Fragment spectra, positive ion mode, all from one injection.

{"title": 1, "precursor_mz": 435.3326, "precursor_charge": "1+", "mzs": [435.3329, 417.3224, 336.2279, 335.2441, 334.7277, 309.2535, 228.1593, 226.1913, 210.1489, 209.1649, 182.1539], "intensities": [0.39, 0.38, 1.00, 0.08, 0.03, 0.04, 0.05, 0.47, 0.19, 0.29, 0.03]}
The ion is C24H43N4O3+. This ion alone may not settle the call. It comes off at 36.1 min.
Peaks:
  209.1649 C12H21N2O+
  210.1489 C12H20NO2+
  226.1913 C12H24N3O+
  228.1593 C12H22NO3+
  335.2441 C18H31N4O2+
  336.2279 C18H30N3O3+ (loss of C6H13N)
  417.3224 C24H41N4O2+ (loss of H2O)
  435.3329 precursor

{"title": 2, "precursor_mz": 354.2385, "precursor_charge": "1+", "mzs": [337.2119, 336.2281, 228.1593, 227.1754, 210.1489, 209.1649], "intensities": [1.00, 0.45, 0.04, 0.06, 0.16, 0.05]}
The ion is C18H32N3O4+. It comes off at 32.3 min.
Peaks:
  209.1649 C12H21N2O+
  210.1489 C12H20NO2+
  227.1754 C12H23N2O2+
  228.1593 C12H22NO3+
  336.2281 C18H30N3O3+ (loss of H2O)
  337.2119 C18H29N2O4+ (loss of NH3)

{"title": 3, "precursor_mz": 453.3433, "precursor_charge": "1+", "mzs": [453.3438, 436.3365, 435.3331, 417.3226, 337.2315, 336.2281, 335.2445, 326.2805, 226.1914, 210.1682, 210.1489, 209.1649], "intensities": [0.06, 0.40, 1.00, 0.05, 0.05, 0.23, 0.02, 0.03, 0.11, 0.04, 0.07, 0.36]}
The ion is C24H45N4O4+. It comes off at 31.6 min.
Peaks:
  209.1649 C12H21N2O+
  210.1489 C12H20NO2+
  226.1914 C12H24N3O+
  336.2281 C18H30N3O3+
  417.3226 C24H41N4O2+ (loss of 2 H2O)
  435.3331 C24H43N4O3+ (loss of H2O)
  453.3438 precursor

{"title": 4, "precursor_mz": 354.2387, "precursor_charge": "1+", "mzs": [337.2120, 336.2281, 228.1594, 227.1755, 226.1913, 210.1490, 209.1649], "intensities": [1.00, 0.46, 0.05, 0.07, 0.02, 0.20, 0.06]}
The ion is C18H32N3O4+. It comes off at 30.4 min.
Peaks:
  209.1649 C12H21N2O+
  210.1490 C12H20NO2+
  227.1755 C12H23N2O2+
  228.1594 C12H22NO3+
  336.2281 C18H30N3O3+ (loss of H2O)
  337.2120 C18H29N2O4+ (loss of NH3)

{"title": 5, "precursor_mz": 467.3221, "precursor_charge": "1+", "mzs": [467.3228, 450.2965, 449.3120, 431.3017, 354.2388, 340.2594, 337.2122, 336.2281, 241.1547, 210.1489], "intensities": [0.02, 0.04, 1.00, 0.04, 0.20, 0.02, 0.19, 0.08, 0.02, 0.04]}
The ion is C24H43N4O5+. It comes off at 36.9 min.
Peaks:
  336.2281 C18H30N3O3+
  337.2122 C18H29N2O4+
  354.2388 C18H32N3O4+
  449.3120 C24H41N4O4+ (loss of H2O)
  450.2965 C24H40N3O5+ (loss of NH3)
  467.3228 precursor

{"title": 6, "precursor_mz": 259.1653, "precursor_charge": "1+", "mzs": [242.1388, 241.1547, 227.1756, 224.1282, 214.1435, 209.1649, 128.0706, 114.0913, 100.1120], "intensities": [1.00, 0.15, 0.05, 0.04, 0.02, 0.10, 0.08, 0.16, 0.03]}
C12H23N2O4+; most likely C12H22N2O4 as [M+H]+. No structure assigned. It comes off at 31.0 min.
Peaks:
  114.0913 C6H12NO+
  128.0706 C6H10NO2+
  241.1547 C12H21N2O3+ (loss of H2O)
  242.1388 C12H20NO4+ (loss of NH3)
Possible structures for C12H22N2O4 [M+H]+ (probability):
  NC(=O)CCCCC(=O)NCCCCCC(=O)O (in silico) (0.12)
  other (0.88)

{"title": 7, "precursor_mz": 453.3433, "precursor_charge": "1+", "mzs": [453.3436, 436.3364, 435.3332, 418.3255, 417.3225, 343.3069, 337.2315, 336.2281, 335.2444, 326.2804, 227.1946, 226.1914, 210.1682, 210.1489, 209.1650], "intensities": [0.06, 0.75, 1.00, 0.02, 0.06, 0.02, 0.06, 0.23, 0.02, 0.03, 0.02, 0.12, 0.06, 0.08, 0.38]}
The ion is C24H45N4O4+. It comes off at 30.4 min.
Peaks:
  209.1650 C12H21N2O+
  210.1489 C12H20NO2+
  226.1914 C12H24N3O+
  336.2281 C18H30N3O3+
  417.3225 C24H41N4O2+ (loss of 2 H2O)
  435.3332 C24H43N4O3+ (loss of H2O)
  453.3436 precursor

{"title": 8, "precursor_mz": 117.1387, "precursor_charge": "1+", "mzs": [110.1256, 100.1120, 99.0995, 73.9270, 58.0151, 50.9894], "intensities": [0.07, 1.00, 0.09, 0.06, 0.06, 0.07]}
C6H17N2+; most likely C6H16N2 as [M+H]+. No structure assigned. Class: Organonitrogen compounds. It comes off at 31.9 min.
Peaks:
  100.1120 C6H14N+ (loss of NH3)
Possible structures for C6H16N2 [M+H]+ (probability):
  1,6-Hexanediamine, NCCCCCCN (0.48)
  2-ethylbutane-1,3-diamine, CCC(CN)C(C)N (0.05)
  N',N'-diethylethane-1,2-diamine, CCN(CC)CCN (0.05)
  other (0.42)

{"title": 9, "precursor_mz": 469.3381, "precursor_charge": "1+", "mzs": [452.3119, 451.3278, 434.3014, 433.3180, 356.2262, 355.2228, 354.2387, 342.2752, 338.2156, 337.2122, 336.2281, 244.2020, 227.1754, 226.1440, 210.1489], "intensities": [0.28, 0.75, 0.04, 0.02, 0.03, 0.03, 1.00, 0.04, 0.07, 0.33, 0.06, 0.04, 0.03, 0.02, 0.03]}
C24H45N4O5+; most likely C24H44N4O5 as [M+H]+. No structure assigned. It comes off at 36.2 min.
Peaks:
  244.2020 C12H26N3O2+
  336.2281 C18H30N3O3+
  337.2122 C18H29N2O4+
  354.2387 C18H32N3O4+
  451.3278 C24H43N4O4+ (loss of H2O)
  452.3119 C24H42N3O5+ (loss of NH3)

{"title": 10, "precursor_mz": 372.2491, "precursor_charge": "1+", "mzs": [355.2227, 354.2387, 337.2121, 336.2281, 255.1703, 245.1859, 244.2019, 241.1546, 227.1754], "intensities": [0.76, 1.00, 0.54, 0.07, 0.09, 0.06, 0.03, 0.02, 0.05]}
C18H34N3O5+; most likely C18H33N3O5 as [M+H]+. No structure assigned. It comes off at 31.9 min.
Peaks:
  227.1754 C12H23N2O2+
  245.1859 C12H25N2O3+
  255.1703 C13H23N2O3+
  336.2281 C18H30N3O3+ (loss of 2 H2O)
  337.2121 C18H29N2O4+ (loss of H2O + NH3)
  354.2387 C18H32N3O4+ (loss of H2O)
  355.2227 C18H31N2O5+ (loss of NH3)

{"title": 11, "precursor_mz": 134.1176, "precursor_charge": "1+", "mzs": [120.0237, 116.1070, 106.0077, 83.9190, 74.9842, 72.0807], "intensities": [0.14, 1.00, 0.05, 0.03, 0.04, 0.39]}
C6H16NO2+; most likely C6H15NO2 as [M+H]+. No structure assigned. It comes off at 35.0 min.
Peaks:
  72.0807 C4H10N+ (loss of C2H6O2)
  116.1070 C6H14NO+ (loss of H2O)

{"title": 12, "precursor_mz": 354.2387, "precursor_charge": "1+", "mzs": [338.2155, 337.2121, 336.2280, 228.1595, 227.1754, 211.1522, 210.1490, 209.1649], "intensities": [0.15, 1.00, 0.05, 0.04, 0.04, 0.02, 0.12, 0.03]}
C18H32N3O4+; most likely C18H31N3O4 as [M+H]+. No structure assigned. It comes off at 30.4 min.
Peaks:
  210.1490 C12H20NO2+
  228.1595 C12H22NO3+
  336.2280 C18H30N3O3+ (loss of H2O)
  337.2121 C18H29N2O4+ (loss of NH3)

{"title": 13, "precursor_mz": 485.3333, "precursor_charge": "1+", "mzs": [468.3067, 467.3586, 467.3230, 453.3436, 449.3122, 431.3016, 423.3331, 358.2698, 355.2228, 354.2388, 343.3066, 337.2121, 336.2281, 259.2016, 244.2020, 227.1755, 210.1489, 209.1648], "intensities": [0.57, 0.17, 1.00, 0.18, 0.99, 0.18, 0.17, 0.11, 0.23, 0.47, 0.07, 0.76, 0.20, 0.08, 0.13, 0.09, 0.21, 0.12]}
C24H45N4O6+; most likely C24H44N4O6 as [M+H]+. No structure assigned. It comes off at 36.9 min.
Peaks:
  209.1648 C12H21N2O+
  210.1489 C12H20NO2+
  227.1755 C12H23N2O2+
  244.2020 C12H26N3O2+
  259.2016 C13H27N2O3+
  336.2281 C18H30N3O3+
  337.2121 C18H29N2O4+
  343.3066 C18H39N4O2+
  354.2388 C18H32N3O4+
  355.2228 C18H31N2O5+
  358.2698 C18H36N3O4+
  423.3331 C23H43N4O3+ (loss of CH2O3)
  431.3016 C24H39N4O3+ (loss of 3 H2O)
  449.3122 C24H41N4O4+ (loss of 2 H2O)
  467.3230 C24H43N4O5+ (loss of H2O)
  468.3067 C24H42N3O6+ (loss of NH3)

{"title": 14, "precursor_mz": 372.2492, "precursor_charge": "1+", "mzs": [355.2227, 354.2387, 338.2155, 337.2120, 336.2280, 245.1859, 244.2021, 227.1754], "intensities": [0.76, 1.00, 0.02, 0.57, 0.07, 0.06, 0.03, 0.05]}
C18H34N3O5+; most likely C18H33N3O5 as [M+H]+. No structure assigned. It comes off at 31.3 min.
Peaks:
  227.1754 C12H23N2O2+
  245.1859 C12H25N2O3+
  336.2280 C18H30N3O3+ (loss of 2 H2O)
  337.2120 C18H29N2O4+ (loss of H2O + NH3)
  354.2387 C18H32N3O4+ (loss of H2O)
  355.2227 C18H31N2O5+ (loss of NH3)

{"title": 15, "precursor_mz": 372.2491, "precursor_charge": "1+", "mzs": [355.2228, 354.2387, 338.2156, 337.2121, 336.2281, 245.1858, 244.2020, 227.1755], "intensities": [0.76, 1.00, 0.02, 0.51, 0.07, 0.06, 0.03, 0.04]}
C18H34N3O5+; most likely C18H33N3O5 as [M+H]+. No structure assigned. It comes off at 33.0 min.
Peaks:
  227.1755 C12H23N2O2+
  245.1858 C12H25N2O3+
  336.2281 C18H30N3O3+ (loss of 2 H2O)
  337.2121 C18H29N2O4+ (loss of H2O + NH3)
  354.2387 C18H32N3O4+ (loss of H2O)
  355.2228 C18H31N2O5+ (loss of NH3)

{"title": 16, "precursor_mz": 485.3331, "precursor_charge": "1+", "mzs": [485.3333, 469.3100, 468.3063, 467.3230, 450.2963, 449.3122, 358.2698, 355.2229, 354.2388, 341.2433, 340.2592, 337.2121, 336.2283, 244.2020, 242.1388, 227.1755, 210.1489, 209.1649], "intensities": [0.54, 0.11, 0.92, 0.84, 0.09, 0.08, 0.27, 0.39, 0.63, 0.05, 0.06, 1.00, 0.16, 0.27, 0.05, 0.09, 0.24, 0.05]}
C24H45N4O6+; most likely C24H44N4O6 as [M+H]+. No structure assigned. It comes off at 36.2 min.
Peaks:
  209.1649 C12H21N2O+
  210.1489 C12H20NO2+
  227.1755 C12H23N2O2+
  242.1388 C12H20NO4+
  244.2020 C12H26N3O2+
  336.2283 C18H30N3O3+
  337.2121 C18H29N2O4+
  340.2592 C18H34N3O3+
  341.2433 C18H33N2O4+
  354.2388 C18H32N3O4+
  355.2229 C18H31N2O5+
  358.2698 C18H36N3O4+
  449.3122 C24H41N4O4+ (loss of 2 H2O)
  450.2963 C24H40N3O5+ (loss of H2O + NH3)
  467.3230 C24H43N4O5+ (loss of H2O)
  468.3063 C24H42N3O6+ (loss of NH3)
  485.3333 precursor

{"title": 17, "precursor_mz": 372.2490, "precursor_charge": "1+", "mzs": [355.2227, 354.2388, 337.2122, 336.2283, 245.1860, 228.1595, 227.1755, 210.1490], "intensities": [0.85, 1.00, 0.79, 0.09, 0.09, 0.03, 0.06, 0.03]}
C18H34N3O5+; most likely C18H33N3O5 as [M+H]+. No structure assigned. It comes off at 30.7 min.
Peaks:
  227.1755 C12H23N2O2+
  245.1860 C12H25N2O3+
  336.2283 C18H30N3O3+ (loss of 2 H2O)
  337.2122 C18H29N2O4+ (loss of H2O + NH3)
  354.2388 C18H32N3O4+ (loss of H2O)
  355.2227 C18H31N2O5+ (loss of NH3)

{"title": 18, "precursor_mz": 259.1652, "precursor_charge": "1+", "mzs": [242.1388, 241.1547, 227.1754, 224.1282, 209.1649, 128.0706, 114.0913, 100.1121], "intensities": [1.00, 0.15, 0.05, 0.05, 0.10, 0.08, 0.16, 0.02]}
C12H23N2O4+; most likely C12H22N2O4 as [M+H]+. No structure assigned. It comes off at 29.9 min.
Peaks:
  114.0913 C6H12NO+
  128.0706 C6H10NO2+
  224.1282 C12H18NO3+ (loss of H2O + NH3)
  241.1547 C12H21N2O3+ (loss of H2O)
  242.1388 C12H20NO4+ (loss of NH3)
Possible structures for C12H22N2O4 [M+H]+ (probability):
  NC(=O)CCCCC(=O)NCCCCCC(=O)O (in silico) (0.12)
  other (0.88)

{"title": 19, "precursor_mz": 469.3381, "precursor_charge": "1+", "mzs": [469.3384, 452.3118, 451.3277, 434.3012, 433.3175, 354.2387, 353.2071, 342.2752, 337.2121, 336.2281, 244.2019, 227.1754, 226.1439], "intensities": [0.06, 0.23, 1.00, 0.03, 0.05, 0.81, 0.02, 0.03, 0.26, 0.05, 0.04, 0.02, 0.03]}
C24H45N4O5+; most likely C24H44N4O5 as [M+H]+. No structure assigned. It comes off at 36.7 min.
Peaks:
  336.2281 C18H30N3O3+
  337.2121 C18H29N2O4+
  354.2387 C18H32N3O4+
  433.3175 C24H41N4O3+ (loss of 2 H2O)
  451.3277 C24H43N4O4+ (loss of H2O)
  452.3118 C24H42N3O5+ (loss of NH3)
  469.3384 precursor

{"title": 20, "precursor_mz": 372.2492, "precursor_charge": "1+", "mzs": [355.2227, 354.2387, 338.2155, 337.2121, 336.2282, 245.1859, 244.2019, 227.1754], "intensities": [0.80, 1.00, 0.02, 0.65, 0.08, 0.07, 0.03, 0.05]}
C18H34N3O5+; most likely C18H33N3O5 as [M+H]+. No structure assigned. It comes off at 32.4 min.
Peaks:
  227.1754 C12H23N2O2+
  245.1859 C12H25N2O3+
  336.2282 C18H30N3O3+ (loss of 2 H2O)
  337.2121 C18H29N2O4+ (loss of H2O + NH3)
  354.2387 C18H32N3O4+ (loss of H2O)
  355.2227 C18H31N2O5+ (loss of NH3)

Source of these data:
Source given for the study: environmental samples
MS platform: LTQ Orbitrap Velos Pro
Preparation in this study: Filtered stream water, nano-HPLC on in-house C18 column (ACN/water/formic acid gradient), LTQ Orbitrap Velos Pro, positive ESI, data-dependent top 5 CID MS2.
Sample metadata: health: hydraulic fracturing unimpacted; microcosm type: abiotic; setting: East Elk stream; treatment: DBNPA biocide; time: day 21; material: stream water
Dataset: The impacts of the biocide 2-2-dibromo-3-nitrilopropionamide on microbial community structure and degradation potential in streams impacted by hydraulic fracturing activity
